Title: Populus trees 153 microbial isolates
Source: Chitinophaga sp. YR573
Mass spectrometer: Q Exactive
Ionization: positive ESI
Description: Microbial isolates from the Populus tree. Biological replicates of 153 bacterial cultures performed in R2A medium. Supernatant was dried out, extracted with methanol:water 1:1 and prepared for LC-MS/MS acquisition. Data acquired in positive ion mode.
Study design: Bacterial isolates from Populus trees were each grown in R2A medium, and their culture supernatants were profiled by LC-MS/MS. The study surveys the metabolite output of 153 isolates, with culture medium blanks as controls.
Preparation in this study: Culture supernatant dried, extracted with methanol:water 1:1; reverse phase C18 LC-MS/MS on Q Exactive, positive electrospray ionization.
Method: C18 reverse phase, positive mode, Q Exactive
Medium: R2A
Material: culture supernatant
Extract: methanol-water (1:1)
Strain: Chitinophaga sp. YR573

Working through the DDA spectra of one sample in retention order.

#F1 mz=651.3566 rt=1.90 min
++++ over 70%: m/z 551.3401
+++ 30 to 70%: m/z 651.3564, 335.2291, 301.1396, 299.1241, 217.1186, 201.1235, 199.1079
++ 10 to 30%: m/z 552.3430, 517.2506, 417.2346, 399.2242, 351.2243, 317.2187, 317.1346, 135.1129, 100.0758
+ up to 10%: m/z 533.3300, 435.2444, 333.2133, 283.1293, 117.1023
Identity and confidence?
Likely formula C27H50N6O12 ([M+H]+, ion C27H51N6O12+). (p = 0.97).
Assigned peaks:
  100.0758 C5H10NO+
  117.1023 C5H13N2O+
  135.1129 C5H15N2O2+
  199.1079 C9H15N2O3+
  201.1235 C9H17N2O3+
  217.1186 C9H17N2O4+
  283.1293 C13H19N2O5+
  299.1241 C13H19N2O6+
  301.1396 C13H21N2O6+
  317.1346 C13H21N2O7+
  317.2187 C14H29N4O4+
  333.2133 C14H29N4O5+
  335.2291 C14H31N4O5+
  351.2243 C14H31N4O6+
  435.2444 C18H35N4O8+
  517.2506 C22H37N4O10+
  551.3401 C23H47N6O9+
  651.3564 C27H51N6O12+ (precursor)

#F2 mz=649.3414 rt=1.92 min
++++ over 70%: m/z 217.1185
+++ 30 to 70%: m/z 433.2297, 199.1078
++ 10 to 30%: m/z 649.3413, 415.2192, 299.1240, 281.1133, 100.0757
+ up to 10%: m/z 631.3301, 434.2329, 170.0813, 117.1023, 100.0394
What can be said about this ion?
Likely formula C27H48N6O12 ([M+H]+, ion C27H49N6O12+). Class: Macrolactams. (p = 0.94).
Assigned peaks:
  100.0394 C4H6NO2+
  100.0757 C5H10NO+
  117.1023 C5H13N2O+
  170.0813 C8H12NO3+
  199.1078 C9H15N2O3+
  217.1185 C9H17N2O4+
  281.1133 C13H17N2O5+
  299.1240 C13H19N2O6+
  631.3301 C27H47N6O11+ (H2O lost)
  649.3413 C27H49N6O12+ (precursor)

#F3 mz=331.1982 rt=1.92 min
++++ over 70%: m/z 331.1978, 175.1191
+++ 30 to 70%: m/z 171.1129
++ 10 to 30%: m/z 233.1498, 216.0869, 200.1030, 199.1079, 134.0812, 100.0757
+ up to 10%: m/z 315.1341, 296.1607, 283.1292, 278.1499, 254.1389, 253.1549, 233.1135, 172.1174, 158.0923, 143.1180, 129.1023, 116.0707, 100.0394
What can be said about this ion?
Likely formula C14H26N4O5 ([M+H]+, ion C14H27N4O5+). (p = 0.91).
Assigned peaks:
  100.0394 C4H6NO2+
  100.0757 C5H10NO+
  116.0707 C5H10NO2+
  129.1023 C6H13N2O+
  134.0812 C5H12NO3+
  143.1180 C7H15N2O+
  158.0923 C6H12N3O2+
  171.1129 C8H15N2O2+
  175.1191 C6H15N4O2+
  199.1079 C9H15N2O3+
  200.1030 C8H14N3O3+
  216.0869 C9H14NO5+
  233.1135 C9H17N2O5+ (C5H10N2 lost)
  233.1498 C10H21N2O4+ (C4H6N2O lost)
  253.1549 C13H21N2O3+ (CH6N2O2 lost)
  254.1389 C13H20NO4+ (CH7N3O lost)
  278.1499 C14H20N3O3+ (2 H2O + NH3 lost)
  296.1607 C14H22N3O4+ (H2O + NH3 lost)
  331.1978 C14H27N4O5+ (precursor)

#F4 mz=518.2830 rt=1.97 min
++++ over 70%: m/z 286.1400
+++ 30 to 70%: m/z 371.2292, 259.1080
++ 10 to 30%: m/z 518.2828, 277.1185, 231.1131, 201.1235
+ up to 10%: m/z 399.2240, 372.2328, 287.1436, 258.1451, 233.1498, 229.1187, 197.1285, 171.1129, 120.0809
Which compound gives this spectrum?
Likely formula C22H39N5O9 ([M+H]+, ion C22H40N5O9+). (p = 0.95).
Assigned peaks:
  120.0809 C8H10N+
  171.1129 C8H15N2O2+
  197.1285 C10H17N2O2+
  201.1235 C9H17N2O3+
  229.1187 C10H17N2O4+
  231.1131 C13H15N2O2+
  233.1498 C10H21N2O4+
  258.1451 C11H20N3O4+
  259.1080 C14H15N2O3+
  277.1185 C14H17N2O4+
  286.1400 C12H20N3O5+
  399.2240 C18H31N4O6+
  518.2828 C22H40N5O9+ (precursor)

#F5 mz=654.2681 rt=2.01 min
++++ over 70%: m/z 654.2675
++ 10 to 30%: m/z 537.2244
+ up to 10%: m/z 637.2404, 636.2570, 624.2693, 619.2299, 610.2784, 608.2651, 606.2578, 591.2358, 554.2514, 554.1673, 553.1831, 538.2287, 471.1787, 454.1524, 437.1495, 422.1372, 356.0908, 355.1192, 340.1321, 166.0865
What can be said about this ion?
Formula only (level 4): C31H36FN7O8, [M+H]+.
Assigned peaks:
  166.0865 C9H12NO2+
  454.1524 C22H21FN5O5+
  553.1831 C26H26FN6O7+
  554.1673 C26H25FN5O8+
  591.2358 C30H32FN6O6+ (CH5NO2 lost)
  606.2578 C31H36N5O8+ (HFN2 lost)
  608.2651 C30H35FN7O6+ (CH2O2 lost)
  610.2784 C30H37FN7O6+ (CO2 lost)
  619.2299 C31H32FN6O7+ (H2O + NH3 lost)
  636.2570 C31H35FN7O7+ (H2O lost)
  637.2404 C31H34FN6O8+ (NH3 lost)
  654.2675 C31H37FN7O8+ (precursor)

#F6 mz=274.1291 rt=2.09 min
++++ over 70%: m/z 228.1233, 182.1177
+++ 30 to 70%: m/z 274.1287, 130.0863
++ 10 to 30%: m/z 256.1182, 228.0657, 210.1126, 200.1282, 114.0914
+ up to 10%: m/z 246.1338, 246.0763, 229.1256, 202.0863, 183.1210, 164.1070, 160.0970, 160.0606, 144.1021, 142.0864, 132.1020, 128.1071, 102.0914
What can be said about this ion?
Likely formula C12H19NO6 ([M+H]+, ion C12H20NO6+). Class: Carboxylic acids and derivatives. (p = 0.92).
Assigned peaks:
  102.0914 C5H12NO+
  114.0914 C6H12NO+
  128.1071 C7H14NO+
  130.0863 C6H12NO2+
  132.1020 C6H14NO2+
  142.0864 C7H12NO2+
  144.1021 C7H14NO2+
  160.0606 C6H10NO4+
  160.0970 C7H14NO3+
  164.1070 C10H14NO+
  182.1177 C10H16NO2+ (C2H4O4 lost)
  200.1282 C10H18NO3+ (C2H2O3 lost)
  202.0863 C12H12NO2+ (H8O4 lost)
  210.1126 C11H16NO3+ (CH2O2 + H2O lost)
  228.1233 C11H18NO4+ (CH2O2 lost)
  246.1338 C11H20NO5+ (CO lost)
  256.1182 C12H18NO5+ (H2O lost)
  274.1287 C12H20NO6+ (precursor)

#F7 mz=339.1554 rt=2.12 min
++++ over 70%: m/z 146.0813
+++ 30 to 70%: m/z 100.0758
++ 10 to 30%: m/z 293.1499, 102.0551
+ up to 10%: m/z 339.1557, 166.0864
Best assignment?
Likely formula C16H22N2O6 ([M+H]+, ion C16H23N2O6+). (p = 1.00).
Assigned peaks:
  100.0758 C5H10NO+
  102.0551 C4H8NO2+
  146.0813 C6H12NO3+
  166.0864 C9H12NO2+
  293.1499 C15H21N2O4+ (CH2O2 lost)
  339.1557 C16H23N2O6+ (precursor)

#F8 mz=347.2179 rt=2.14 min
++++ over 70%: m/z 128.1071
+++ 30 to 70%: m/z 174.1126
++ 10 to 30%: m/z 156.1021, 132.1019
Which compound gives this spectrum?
The ion is C16H31N2O6+. Class: Carboxylic acids and derivatives. (p = 1.00).
Possible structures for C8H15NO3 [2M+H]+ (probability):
  N-acetyl-l-leucine, CC(=O)NC(CC(C)C)C(=O)O (0.30)
  N-Acetyl-allo-isoleucine, CCC(C)C(NC(C)=O)C(=O)O (0.20)
  N-acetyl-d-norleucine, CCCCC(NC(C)=O)C(=O)O (0.17)
  other (0.33)
Assigned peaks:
  128.1071 C7H14NO+
  132.1019 C6H14NO2+
  156.1021 C8H14NO2+
  174.1126 C8H16NO3+

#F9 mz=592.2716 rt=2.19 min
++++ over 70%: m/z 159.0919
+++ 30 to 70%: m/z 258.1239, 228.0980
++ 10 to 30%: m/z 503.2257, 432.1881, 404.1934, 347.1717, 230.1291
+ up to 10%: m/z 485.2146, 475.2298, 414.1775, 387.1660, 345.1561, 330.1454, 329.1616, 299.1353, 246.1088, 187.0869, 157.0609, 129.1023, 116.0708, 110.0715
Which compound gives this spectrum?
Likely formula C26H37N7O9 ([M+H]+, ion C26H38N7O9+). Class: Polypeptides. (p = 0.99).
Assigned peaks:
  110.0715 C5H8N3+
  116.0708 C5H10NO2+
  129.1023 C6H13N2O+
  157.0609 C6H9N2O3+
  159.0919 C10H11N2+
  187.0869 C11H11N2O+
  228.0980 C9H14N3O4+
  230.1291 C13H16N3O+
  246.1088 C9H16N3O5+
  258.1239 C14H16N3O2+
  299.1353 C12H19N4O5+
  329.1616 C17H21N4O3+
  330.1454 C17H20N3O4+
  432.1881 C20H26N5O6+
  475.2298 C22H31N6O6+
  485.2146 C23H29N6O6+
  503.2257 C23H31N6O7+ (C3H7NO2 lost)

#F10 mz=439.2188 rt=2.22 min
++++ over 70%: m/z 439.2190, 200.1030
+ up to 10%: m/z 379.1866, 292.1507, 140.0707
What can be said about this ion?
C20H31N4O7+ fits the precursor and fragments; [M+H]+ of C20H30N4O7. Structure not assigned.
Assigned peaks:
  140.0707 C7H10NO2+
  200.1030 C8H14N3O3+
  292.1507 C11H22N3O6+
  379.1866 C19H27N2O6+ (CH4N2O lost)
  439.2190 C20H31N4O7+ (precursor)

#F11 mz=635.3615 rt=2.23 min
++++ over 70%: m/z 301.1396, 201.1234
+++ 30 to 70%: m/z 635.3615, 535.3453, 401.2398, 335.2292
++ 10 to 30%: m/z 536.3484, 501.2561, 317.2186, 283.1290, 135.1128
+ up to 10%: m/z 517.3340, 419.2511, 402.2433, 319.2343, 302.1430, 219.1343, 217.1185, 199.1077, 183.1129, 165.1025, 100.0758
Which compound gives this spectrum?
Likely formula C27H50N6O11 ([M+H]+, ion C27H51N6O11+). Class: Fatty Acyls. (p = 0.98).
Assigned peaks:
  100.0758 C5H10NO+
  135.1128 C5H15N2O2+
  165.1025 C9H13N2O+
  183.1129 C9H15N2O2+
  199.1077 C9H15N2O3+
  201.1234 C9H17N2O3+
  217.1185 C9H17N2O4+
  219.1343 C9H19N2O4+
  283.1290 C13H19N2O5+
  301.1396 C13H21N2O6+
  317.2186 C14H29N4O4+
  319.2343 C14H31N4O4+
  335.2292 C14H31N4O5+
  419.2511 C18H35N4O7+
  501.2561 C22H37N4O9+
  535.3453 C23H47N6O8+
  635.3615 C27H51N6O11+ (precursor)

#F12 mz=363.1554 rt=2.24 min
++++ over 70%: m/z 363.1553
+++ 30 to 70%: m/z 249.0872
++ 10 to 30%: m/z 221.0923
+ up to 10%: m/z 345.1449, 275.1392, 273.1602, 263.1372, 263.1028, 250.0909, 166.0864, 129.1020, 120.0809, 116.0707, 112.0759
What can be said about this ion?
Best ion formula, uncertain: C18H23N2O6+. (p = 0.55).
Assigned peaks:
  112.0759 C6H10NO+
  116.0707 C5H10NO2+
  120.0809 C8H10N+
  129.1020 C6H13N2O+
  166.0864 C9H12NO2+
  221.0923 C11H13N2O3+
  249.0872 C12H13N2O4+
  263.1028 C13H15N2O4+
  273.1602 C16H21N2O2+ (C2H2O4 lost)
  275.1392 C15H19N2O3+ (C3H4O3 lost)
  345.1449 C18H21N2O5+ (H2O lost)
  363.1553 C18H23N2O6+ (precursor)
